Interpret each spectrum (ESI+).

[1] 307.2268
'55.055': 26 = C4H7+, '67.055': 26 = C5H7+, '69.070': 43 = C5H9+, '71.086': 26, '79.054': 27 = C6H7+, '81.070': 25 = C6H9+, '83.086': 56 = C6H11+, '93.070': 38 = C7H9+, '95.086': 24 = C7H11+, '99.081': 24, '107.049': 74 = C7H7O+, '111.080': 46 = C7H11O+, '139.075': 29, '163.112': 100 = C11H15O+, '177.127': 30 = C12H17O+, '189.112': 40, '229.195': 32 = C17H25+ loss of C2H6O3, '275.201': 53 = C18H27O2+ loss of CH4O
Annotation: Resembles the [M+H-2H2O]+ spectrum of FA 18:2;O3 (m/z 293.2111); the precursor differs by +CH2. (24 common, 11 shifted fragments) That gives C19H31O3+. The link is tentative. RT = 368 s

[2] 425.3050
'57.070': 20 = C4H9+, '69.070': 100 = C5H9+, '81.070': 48 = C6H9+, '83.086': 51 = C6H11+, '95.086': 45 = C7H11+, '107.086': 27 = C8H11+, '109.101': 37 = C8H13+, '119.086': 22 = C9H11+, '121.101': 26, '123.117': 20 = C9H15+, '133.101': 18, '145.101': 18, '147.117': 17, '159.117': 19 = C12H15+, '165.091': 35 = C10H13O2+, '173.096': 17 = C12H13O+, '407.297': 29, '425.305': 49 = precursor
Annotation: Ion formula C28H41O3+; adduct and structure open. Confidence 0.92. RT = 385 s

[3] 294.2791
'55.055': 13 = C4H7+, '57.070': 11 = C4H9+, '67.055': 18 = C5H7+, '68.050': 11 = C4H6N+, '69.070': 27 = C5H9+, '79.054': 13 = C6H7+, '81.070': 27 = C6H9+, '83.086': 17 = C6H11+, '86.060': 100 = C4H8NO+, '93.070': 12 = C7H9+, '95.086': 37 = C7H11+, '97.101': 12 = C7H13+, '105.070': 12 = C8H9+, '109.101': 20 = C8H13+, '133.101': 10, '264.269': 15 = C18H34N+ loss of CH2O, '276.269': 10 = C19H34N+ loss of H2O, '294.279': 88 = precursor
Annotation: Ion formula C19H36NO+; adduct and structure open. Confidence 0.99. RT = 361 s

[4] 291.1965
'67.055': 41 = C5H7+, '79.054': 47 = C6H7+, '81.070': 63 = C6H9+, '93.070': 100 = C7H9+, '95.086': 52 = C7H11+, '105.070': 39 = C8H9+, '107.086': 63 = C8H11+, '119.086': 55 = C9H11+, '121.101': 67, '133.101': 55, '135.117': 54, '147.117': 54, '149.132': 43 = C11H17+, '161.133': 40 = C12H17+, '163.148': 37 = C12H19+, '175.148': 41 = C13H19+, '217.195': 71 = C16H25+ loss of C2H2O3, '259.206': 54
Annotation: Ion formula C18H27O3+; adduct and structure open. Confidence 0.99. RT = 385 s

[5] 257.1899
'57.070': 10 = C4H9+, '69.070': 9 = C5H9+, '81.070': 9 = C6H9+, '95.086': 9 = C7H11+, '131.086': 18, '145.101': 23, '157.101': 13 = C12H13+, '159.117': 27 = C12H15+ loss of C6H10O, '171.117': 12 = C13H15+ loss of C5H10O, '173.133': 14 = C13H17+ loss of C5H8O, '183.117': 11 = C14H15+ loss of C4H10O, '187.112': 18 = C13H15O+ loss of C5H10, '189.127': 10 = C13H17O+ loss of C5H8, '197.132': 9 = C15H17+ loss of C3H8O, '201.127': 14 = C14H17O+ loss of C4H8, '229.195': 14 = C17H25+ loss of CO, '239.180': 17 = C18H23+ loss of H2O, '257.190': 100 = precursor
Annotation: Ion formula C18H25O+; adduct and structure open. Confidence 1.00. RT = 366 s

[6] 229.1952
'67.055': 10 = C5H7+, '81.070': 10 = C6H9+, '91.054': 8 = C7H7+, '93.070': 6 = C7H9+, '95.086': 7 = C7H11+, '105.070': 7 = C8H9+, '109.101': 12 = C8H13+, '117.070': 8 = C9H9+, '119.086': 9 = C9H11+, '121.101': 6, '131.086': 17, '133.101': 8, '145.101': 17, '147.117': 10, '159.117': 19 = C12H15+ loss of C5H10, '173.132': 19 = C13H17+ loss of C4H8, '187.148': 10 = C14H19+ loss of C3H6, '229.195': 100 = precursor
Annotation: Ion formula C17H25+; adduct and structure open. Confidence 1.00. RT = 368 s

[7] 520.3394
'60.081': 5 = C3H10N+, '81.070': 1, '86.097': 17 = C5H12N+, '95.085': 1, '104.107': 63 = C5H14NO+, '125.000': 5 = C2H6O4P+, '184.073': 100 = C5H15NO4P+, '502.328': 3, '520.339': 7 = precursor
Annotation: [M+H]+ of LPC 18:2, C26H50NO7P (rule-based lipid annotation). Double-bond position and branching are not determined. RT = 365 s

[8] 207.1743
'69.070': 11 = C5H9+, '81.070': 13 = C6H9+, '83.049': 20 = C5H7O+, '93.070': 9 = C7H9+, '95.086': 16 = C7H11+, '105.070': 11 = C8H9+, '107.086': 12 = C8H11+, '109.101': 7 = C8H13+ loss of C6H10O, '119.086': 9 = C9H11+ loss of C5H12O, '123.080': 80 = C8H11O+ loss of C6H12, '133.101': 25, '137.132': 7 = C10H17+ loss of C4H6O, '147.117': 18, '149.133': 8 = C11H17+ loss of C3H6O, '151.112': 14 = C10H15O+ loss of C4H8, '161.132': 7 = C12H17+ loss of C2H6O, '189.164': 28 = C14H21+ loss of H2O, '207.174': 100 = precursor
Annotation: Ion formula C14H23O+; adduct and structure open. Confidence 1.00. RT = 367 s

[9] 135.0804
'55.018': 1, '65.039': 1, '67.055': 2 = C5H7+ loss of C4H4O, '79.054': 10 = C6H7+ loss of C3H4O, '81.070': 1, '91.054': 18 = C7H7+ loss of C2H4O, '93.070': 11 = C7H9+ loss of C2H2O, '95.049': 1, '105.070': 8 = C8H9+ loss of CH2O, '107.049': 1 = C7H7O+ loss of C2H4, '107.085': 35 = C8H11+ loss of CO, '109.065': 5 = C7H9O+ loss of C2H2, '115.054': 15, '117.070': 19 = C9H9+ loss of H2O, '119.060': 2, '119.085': 1, '133.065': 1, '135.080': 100 = precursor
Annotation: Ion formula C9H11O+; adduct and structure open. Confidence 1.00. RT = 366 s

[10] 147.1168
'55.055': 4 = C4H7+ loss of C7H8, '67.055': 10 = C5H7+ loss of C6H8, '69.070': 3, '79.054': 7 = C6H7+ loss of C5H8, '81.070': 8 = C6H9+ loss of C5H6, '91.054': 36 = C7H7+ loss of C4H8, '93.070': 6 = C7H9+ loss of C4H6, '105.070': 84 = C8H9+ loss of C3H6, '107.085': 1, '117.070': 2, '119.049': 2, '119.086': 51 = C9H11+ loss of C2H4, '123.964': 1, '132.093': 1, '145.101': 4, '147.117': 100
Annotation: Ion formula C11H15+; adduct and structure open. Confidence 1.00. RT = 382 s

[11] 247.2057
'67.055': 16 = C5H7+, '71.086': 70 = C5H11+, '81.070': 16 = C6H9+, '91.054': 34 = C7H7+, '93.070': 14 = C7H9+, '95.086': 18 = C7H11+, '99.080': 54 = C6H11O+, '105.070': 18 = C8H9+, '119.086': 14 = C9H11+, '121.101': 15, '124.087': 42, '133.101': 100, '145.101': 15, '149.132': 15 = C11H17+ loss of C6H10O, '159.117': 17 = C12H15+ loss of C5H12O, '201.164': 18 = C15H21+ loss of C2H6O, '229.195': 28 = C17H25+ loss of H2O, '247.206': 94 = precursor
Annotation: Ion formula C17H27O+; adduct and structure open. Confidence 1.00. RT = 369 s

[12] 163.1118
'67.055': 7 = C5H7+ loss of C6H8O, '69.070': 12 = C5H9+ loss of C6H6O, '79.054': 22 = C6H7+ loss of C5H8O, '81.070': 21 = C6H9+ loss of C5H6O, '91.054': 9 = C7H7+ loss of C4H8O, '93.070': 39 = C7H9+ loss of C4H6O, '95.086': 16 = C7H11+ loss of C4H4O, '105.070': 10 = C8H9+ loss of C3H6O, '107.049': 13 = C7H7O+ loss of C4H8, '107.086': 63 = C8H11+ loss of C3H4O, '117.070': 9 = C9H9+ loss of C2H6O, '119.086': 9 = C9H11+ loss of C2H4O, '121.065': 19 = C8H9O+ loss of C3H6, '121.101': 35, '135.080': 6 = C9H11O+ loss of C2H4, '135.117': 20, '145.101': 19, '163.112': 100 = precursor
Annotation: Ion formula C11H15O+; adduct and structure open. Confidence 1.00. RT = 370 s

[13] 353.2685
'67.055': 44 = C5H7+, '69.070': 29 = C5H9+, '71.086': 61, '79.054': 19 = C6H7+, '81.070': 74 = C6H9+, '83.086': 26 = C6H11+, '93.070': 34 = C7H9+, '95.086': 62 = C7H11+, '99.080': 51 = C6H11O+, '107.086': 32 = C8H11+, '109.101': 34 = C8H13+, '121.101': 25, '135.117': 24, '147.117': 27, '149.133': 20 = C11H17+, '261.221': 20 = C18H29O+ loss of C3H8O3, '279.232': 22, '353.266': 100 = precursor
Annotation: Level 3: C21H36O4 | [M+H]+ | MG 18:3 or isomer. RT = 382 s

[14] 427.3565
'57.070': 29 = C4H9+, '69.070': 100 = C5H9+, '81.070': 55 = C6H9+, '83.086': 53 = C6H11+, '93.070': 30 = C7H9+, '95.086': 73 = C7H11+, '107.086': 50 = C8H11+, '109.101': 53 = C8H13+, '119.086': 32 = C9H11+, '121.101': 38, '123.117': 28 = C9H15+, '133.101': 30, '135.117': 36, '145.101': 33, '159.117': 36 = C12H15+, '173.096': 29 = C12H13O+, '391.298': 35, '409.305': 41
Annotation: Likely formula C29H46O2 ([M+H]+, ion C29H47O2+). Confidence 0.89. RT = 379 s

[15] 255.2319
'57.034': 72 = C3H5O+, '57.070': 50 = C4H9+, '67.055': 54 = C5H7+, '69.070': 68 = C5H9+, '71.086': 38 = C5H11+, '81.070': 100 = C6H9+, '83.086': 65 = C6H11+, '85.065': 76 = C5H9O+, '93.070': 56 = C7H9+, '95.086': 79 = C7H11+, '97.101': 42 = C7H13+, '107.086': 46 = C8H11+, '109.101': 38 = C8H13+, '121.101': 37, '135.117': 60, '149.133': 60, '159.117': 53, '219.211': 45 = C16H27+ loss of 2 H2O
Annotation: Ion formula C16H31O2+; adduct and structure open. Confidence 1.00. RT = 369 s

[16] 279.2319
'67.055': 71 = C5H7+, '69.070': 9 = C5H9+, '79.054': 7 = C6H7+, '81.070': 100 = C6H9+, '83.086': 6 = C6H11+, '93.070': 9 = C7H9+, '95.086': 94 = C7H11+, '107.086': 9 = C8H11+, '109.101': 35 = C8H13+, '121.101': 9, '123.117': 20 = C9H15+, '131.085': 7, '135.117': 8, '137.132': 17 = C10H17+, '149.133': 7 = C11H17+, '151.148': 7 = C11H19+, '173.132': 10, '279.232': 29 = precursor
Annotation: Ion formula C18H31O2+; adduct and structure open. Confidence 1.00. RT = 383 s

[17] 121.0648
'53.039': 2 = C4H5+ loss of C4H4O, '55.018': 2 = C3H3O+ loss of C5H6, '55.055': 2 = C4H7+ loss of C4H2O, '65.039': 1, '67.055': 2 = C5H7+ loss of C3H2O, '77.039': 2, '79.054': 19 = C6H7+ loss of C2H2O, '81.034': 1, '91.054': 28 = C7H7+ loss of CH2O, '93.070': 42 = C7H9+ loss of CO, '95.049': 15 = C6H7O+ loss of C2H2, '103.054': 6 = C8H7+ loss of H2O, '105.045': 4, '105.070': 8, '106.078': 1, '119.086': 1, '121.065': 100 = precursor
Annotation: Ion formula C8H9O+; adduct and structure open. Confidence 1.00. May be an in-source fragment of scan 12. RT = 368 s

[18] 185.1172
'55.055': 73 = C4H7+, '67.055': 21 = C5H7+, '69.070': 23 = C5H9+, '71.049': 56 = C4H7O+, '79.054': 42 = C6H7+, '81.070': 37 = C6H9+, '83.086': 50 = C6H11+, '93.070': 49 = C7H9+ loss of C3H8O3, '95.086': 14 = C7H11+ loss of C3H6O3, '97.101': 100 = C7H13+ loss of C3H4O3, '107.086': 55 = C8H11+ loss of C2H6O3, '121.101': 39, '125.096': 58 = C8H13O+ loss of C2H4O2, '131.086': 13, '139.112': 71 = C9H15O+ loss of CH2O2, '143.086': 12, '149.096': 28 = C10H13O+ loss of 2 H2O, '185.117': 24 = precursor
Annotation: Ion formula C10H17O3+; adduct and structure open. Confidence 1.00. RT = 384 s.
Possible structures for C10H18O4 [M+H-H2O]+ (probability): COC(=O)CCCCCCCC(=O)O, p=0.21; Sebacic acid, O=C(O)CCCCCCCCC(=O)O, p=0.04; none of these, p=0.75

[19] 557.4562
'55.055': 14 = C4H7+, '67.055': 29 = C5H7+, '69.070': 24 = C5H9+, '81.070': 47 = C6H9+, '83.086': 16 = C6H11+, '93.070': 16 = C7H9+, '95.086': 43 = C7H11+, '105.070': 21 = C8H9+, '107.085': 15 = C8H11+, '109.101': 18 = C8H13+, '119.086': 37 = C9H11+, '131.086': 18, '133.101': 15, '145.101': 15, '147.117': 14, '161.132': 22 = C12H17+, '175.148': 22 = C13H19+, '557.456': 100 = precursor
Annotation: Ion formula C36H61O4+; adduct and structure open. Class: Fatty Acyls. Confidence 1.00. RT = 382 s

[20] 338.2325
'55.055': 9 = C4H7+, '80.050': 53 = C5H6N+, '83.086': 22 = C6H11+, '94.065': 4 = C6H8N+, '111.080': 4 = C7H11O+, '138.055': 32 = C7H8NO2+, '160.112': 4 = C11H14N+, '176.107': 4 = C11H14NO+, '178.123': 56 = C11H16NO+, '204.102': 34, '210.149': 100 = C12H20NO2+, '222.113': 6 = C12H16NO3+, '222.149': 10 = C13H20NO2+, '236.128': 24 = C13H18NO3+, '288.196': 7 = C18H26NO2+ loss of CH6O2, '292.227': 21 = C18H30NO2+ loss of CH2O2, '320.222': 21 = C19H30NO3+ loss of H2O, '338.233': 15 = precursor
Annotation: Likely formula C19H31NO4 ([M+H]+, ion C19H32NO4+). Confidence 0.99. RT = 373 s

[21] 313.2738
'55.055': 8 = C4H7+, '57.034': 25 = C3H5O+, '57.070': 80 = C4H9+, '67.055': 12 = C5H7+, '69.070': 14 = C5H9+, '71.086': 61 = C5H11+, '81.070': 23 = C6H9+, '83.086': 21 = C6H11+, '85.101': 38 = C6H13+, '89.060': 5, '95.086': 36 = C7H11+, '97.101': 11 = C7H13+, '103.075': 5 = C5H11O2+, '109.101': 20 = C8H13+, '123.117': 8 = C9H15+, '239.237': 5 = C16H31O+ loss of C3H6O2, '257.247': 9 = C16H33O2+ loss of C3H4O, '313.274': 100 = precursor
Annotation: Ion formula C19H37O3+; adduct and structure open. Confidence 1.00. RT = 371 s

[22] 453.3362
'95.086': 31 = C7H11+, '107.086': 28 = C8H11+, '109.101': 23 = C8H13+, '119.086': 41 = C9H11+, '121.101': 27, '133.101': 29, '145.101': 24, '147.117': 23, '159.117': 23 = C12H15+, '161.132': 32 = C12H17+, '173.132': 22 = C13H17+, '175.148': 35 = C13H19+, '187.148': 54 = C14H19+, '189.164': 26 = C14H21+, '201.164': 53 = C15H21+, '215.180': 21 = C16H23+, '435.326': 63 = C30H43O2+ loss of H2O, '453.338': 100 = precursor
Annotation: Ion formula C30H45O3+; adduct and structure open. Confidence 1.00. RT = 378 s

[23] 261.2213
'67.055': 14 = C5H7+, '81.070': 27 = C6H9+, '93.070': 24 = C7H9+, '95.086': 24 = C7H11+, '107.086': 24 = C8H11+, '121.101': 32, '131.086': 13, '133.101': 15, '135.117': 32, '145.101': 17, '147.117': 16, '149.133': 21 = C11H17+, '159.117': 14 = C12H15+, '161.133': 18 = C12H17+, '163.148': 17 = C12H19+ loss of C6H10O, '173.133': 15 = C13H17+ loss of C5H12O, '243.211': 61 = C18H27+ loss of H2O, '261.221': 100 = precursor
Annotation: Ion formula C18H29O+; adduct and structure open. Class: Fatty Acyls. Confidence 1.00. RT = 363 s

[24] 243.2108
'81.070': 10 = C6H9+, '95.086': 8 = C7H11+, '105.070': 6 = C8H9+, '107.086': 7 = C8H11+, '109.101': 8 = C8H13+, '119.086': 9 = C9H11+, '121.101': 11, '131.086': 15, '133.101': 12, '135.117': 9, '145.101': 15, '147.117': 13, '159.117': 16 = C12H15+ loss of C6H12, '161.133': 18 = C12H17+ loss of C6H10, '173.133': 20 = C13H17+ loss of C5H10, '187.148': 14 = C14H19+ loss of C4H8, '201.163': 7 = C15H21+ loss of C3H6, '243.211': 100 = precursor
Annotation: Ion formula C18H27+; adduct and structure open. Confidence 1.00. RT = 361 s

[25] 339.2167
'71.086': 8 = C5H11+, '81.034': 20 = C5H5O+, '83.086': 9 = C6H11+, '95.049': 4 = C6H7O+, '99.080': 6 = C6H11O+, '111.080': 8 = C7H11O+, '131.086': 5, '149.096': 15 = C10H13O+, '173.096': 4 = C12H13O+, '179.107': 100 = C11H15O2+, '191.107': 9 = C12H15O2+, '205.086': 4, '211.133': 6 = C12H19O3+, '223.097': 9 = C12H15O4+, '241.107': 4 = C12H17O5+ loss of C7H14, '261.185': 6 = C17H25O2+ loss of C2H6O3, '289.180': 18 = C18H25O3+ loss of CH6O2, '307.190': 5 = C18H27O4+ loss of CH4O
Annotation: Ion formula C19H31O5+; adduct and structure open. Confidence 0.99. RT = 377 s

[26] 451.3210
'95.084': 9, '107.084': 9, '109.099': 7, '119.083': 7, '121.099': 8, '133.099': 9, '145.099': 8, '159.117': 8 = C12H15+, '161.130': 12, '163.148': 21 = C12H19+, '175.148': 10 = C13H19+, '187.148': 8 = C14H19+, '201.164': 7 = C15H21+, '229.159': 10 = C16H21O+, '243.175': 15, '405.315': 100 = C29H41O+ loss of CH2O2, '433.311': 8 = C30H41O2+ loss of H2O, '451.322': 62 = precursor
Annotation: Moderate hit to Dysolenticin B, CC(C)=CC1C=C(C2CCC3(C)C4=CCC5C(C)(C)C(=O)CCC5(C)C4CCC23C)C(=O)O1; C30H42O3 as [M+H]+. The formula is firmer than the structure. RT = 367 s

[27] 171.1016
'55.018': 6 = C3H3O+, '55.055': 47 = C4H7+, '67.055': 3, '69.070': 30 = C5H9+, '79.054': 3, '83.086': 100 = C6H11+ loss of C3H4O3, '91.054': 2, '93.070': 9 = C7H9+ loss of C2H6O3, '95.049': 1, '95.086': 3, '97.065': 4, '101.096': 2, '111.080': 19 = C7H11O+ loss of C2H4O2, '121.065': 3, '125.096': 1, '139.075': 2, '156.094': 1, '157.086': 1
Annotation: Ion formula C9H15O3+; adduct and structure open. Confidence 1.00. RT = 368 s

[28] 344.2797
'55.055': 12 = C4H7+, '67.055': 14 = C5H7+, '71.086': 14 = C5H11+, '81.070': 11 = C6H9+, '83.086': 16 = C6H11+, '93.070': 12 = C7H9+, '97.101': 56 = C7H13+, '99.080': 20 = C6H11O+, '107.086': 26 = C8H11+, '125.096': 86 = C8H13O+, '135.080': 22 = C9H11O+, '151.112': 10 = C10H15O+, '153.091': 20 = C9H13O2+, '157.123': 10 = C9H17O2+, '203.128': 100 = C10H19O4+, '277.216': 46 = C18H29O2+ loss of CH9NO2, '291.233': 9 = C19H31O2+ loss of 2 H2O + NH3, '309.243': 15 = C19H33O3+ loss of H2O + NH3
Annotation: Ion formula C19H38NO4+; adduct and structure open. Class: Fatty Acyls. Confidence 0.97. RT = 376 s

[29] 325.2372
'55.055': 25 = C4H7+, '57.070': 60, '67.055': 31 = C5H7+, '81.070': 40 = C6H9+, '83.086': 32 = C6H11+, '85.065': 69, '93.070': 42 = C7H9+, '95.086': 28 = C7H11+, '97.101': 57 = C7H13+, '107.086': 41 = C8H11+, '109.101': 24 = C8H13+, '121.101': 32, '125.096': 74 = C8H13O+, '173.133': 22 = C13H17+, '191.143': 24 = C13H19O+, '203.128': 22, '275.201': 100 = C18H27O2+ loss of CH6O2, '293.211': 48 = C18H29O3+ loss of CH4O
Annotation: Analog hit: FA 18:2;O3 | [M+H-H2O]+ | delta +14.0157 | +CH2. 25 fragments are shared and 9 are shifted. Ion formula C19H33O4+. The scaffold is a hypothesis. RT = 365 s

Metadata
Source given for the study: environmental samples
Instrument: Q Exactive
Sample: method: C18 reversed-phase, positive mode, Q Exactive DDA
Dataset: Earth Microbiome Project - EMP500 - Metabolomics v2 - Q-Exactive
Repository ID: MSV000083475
